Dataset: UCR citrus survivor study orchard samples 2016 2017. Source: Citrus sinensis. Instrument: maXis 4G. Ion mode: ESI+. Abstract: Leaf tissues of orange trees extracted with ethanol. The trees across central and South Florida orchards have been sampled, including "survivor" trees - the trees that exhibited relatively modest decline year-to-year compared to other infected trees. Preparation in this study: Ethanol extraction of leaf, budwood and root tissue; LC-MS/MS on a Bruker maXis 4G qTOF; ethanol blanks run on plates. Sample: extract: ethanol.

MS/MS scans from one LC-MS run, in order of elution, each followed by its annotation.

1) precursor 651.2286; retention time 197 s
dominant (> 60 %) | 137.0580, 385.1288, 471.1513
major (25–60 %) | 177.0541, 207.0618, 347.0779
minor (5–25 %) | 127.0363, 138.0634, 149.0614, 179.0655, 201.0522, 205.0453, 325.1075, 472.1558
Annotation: Not annotated.

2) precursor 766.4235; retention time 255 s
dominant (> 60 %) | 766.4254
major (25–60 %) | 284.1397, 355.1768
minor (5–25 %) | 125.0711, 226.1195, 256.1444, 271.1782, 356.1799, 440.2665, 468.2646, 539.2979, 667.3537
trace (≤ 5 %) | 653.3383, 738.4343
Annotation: Likely formula C38H55N9O8 ([M+H]+, ion C38H56N9O8+). Likely class: Carboxylic acids and derivatives. (p = 0.94).
Annotated peaks: 125.0711 C6H9N2O+; 256.1444 C15H18N3O+; 667.3537 C33H47N8O7+; 738.4343 C37H56N9O7+; 766.4254 C38H56N9O8+ (precursor)

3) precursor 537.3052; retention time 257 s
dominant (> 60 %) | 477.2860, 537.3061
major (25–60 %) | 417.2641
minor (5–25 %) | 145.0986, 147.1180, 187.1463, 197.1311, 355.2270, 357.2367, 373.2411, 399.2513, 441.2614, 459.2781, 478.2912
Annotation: Likely formula C29H44O9 ([M+H]+, ion C29H45O9+). (p = 0.90).
Annotated peaks: 147.1180 C11H15+; 187.1463 C14H19+; 197.1311 C15H17+; 355.2270 C23H31O3+; 399.2513 C25H35O4+; 417.2641 C25H37O5+; 441.2614 C27H37O5+; 477.2860 C27H41O7+; 537.3061 C29H45O9+ (precursor)

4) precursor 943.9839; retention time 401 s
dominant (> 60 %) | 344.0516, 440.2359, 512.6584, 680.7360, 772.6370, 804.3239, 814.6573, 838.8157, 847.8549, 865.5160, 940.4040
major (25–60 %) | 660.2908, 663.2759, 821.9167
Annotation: Unassigned.

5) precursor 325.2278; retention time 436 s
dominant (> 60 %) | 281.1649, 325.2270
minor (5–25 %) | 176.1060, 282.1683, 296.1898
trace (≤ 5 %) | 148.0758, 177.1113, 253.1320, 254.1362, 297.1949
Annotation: Ion formula C21H29N2O+; adduct and structure open. Likely class: Benzene and substituted derivatives. (p = 1.00).
Annotated peaks: 176.1060 C11H14NO+; 253.1320 C16H17N2O+; 281.1649 C18H21N2O+; 325.2270 C21H29N2O+ (precursor)

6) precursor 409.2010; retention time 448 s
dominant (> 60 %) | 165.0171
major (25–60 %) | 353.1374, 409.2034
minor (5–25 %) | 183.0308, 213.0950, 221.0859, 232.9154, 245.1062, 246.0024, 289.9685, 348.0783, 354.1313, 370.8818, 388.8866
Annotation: Likely formula C25H28O5 ([M+H]+, ion C25H29O5+). Likely class: Flavonoids. (p = 0.92).
Annotated peaks: 165.0171 C8H5O4+; 353.1374 C21H21O5+; 409.2034 C25H29O5+ (precursor)
Possible structures for C25H28O5 [M+H]+ (probability): Euchrestaflavanone A, CC(C)=CCc1cc(C2CC(=O)c3c(O)cc(O)c(CC=C(C)C)c3O2)ccc1O: 29%; Sophoraflavanone a, CC(C)=CCCC(C)=CCc1c(O)cc(O)c2c1OC(c1ccc(O)cc1)CC2=O: 10%; none of these: 61%

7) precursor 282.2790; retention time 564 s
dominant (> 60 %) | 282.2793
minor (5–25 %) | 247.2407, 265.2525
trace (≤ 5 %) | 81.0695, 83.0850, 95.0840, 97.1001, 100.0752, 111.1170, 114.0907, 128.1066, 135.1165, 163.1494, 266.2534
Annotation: Ion formula C18H36NO+; adduct and structure open. Likely class: Fatty Acyls. (p = 0.99).
Annotated peaks: 81.0695 C6H9+; 83.0850 C6H11+; 95.0840 C7H11+; 97.1001 C7H13+; 100.0752 C5H10NO+; 111.1170 C8H15+; 114.0907 C6H12NO+; 128.1066 C7H14NO+; 135.1165 C10H15+; 247.2407 C18H31+; 265.2525 C18H33O+; 282.2793 C18H36NO+ (precursor)

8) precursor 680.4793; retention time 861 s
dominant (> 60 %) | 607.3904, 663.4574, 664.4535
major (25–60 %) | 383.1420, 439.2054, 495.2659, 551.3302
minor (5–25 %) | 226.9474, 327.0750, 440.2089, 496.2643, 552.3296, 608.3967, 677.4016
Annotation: Ion formula C42H67NO4P+; adduct and structure open. Likely class: Organic phosphoric acids and derivatives. (p = 0.94).
Annotated peaks: 327.0750 C18H16O4P+; 383.1420 C22H24O4P+; 439.2054 C26H32O4P+; 495.2659 C30H40O4P+; 496.2643 C29H39NO4P+; 551.3302 C34H48O4P+; 607.3904 C38H56O4P+; 663.4574 C42H64O4P+; 664.4535 C41H63NO4P+
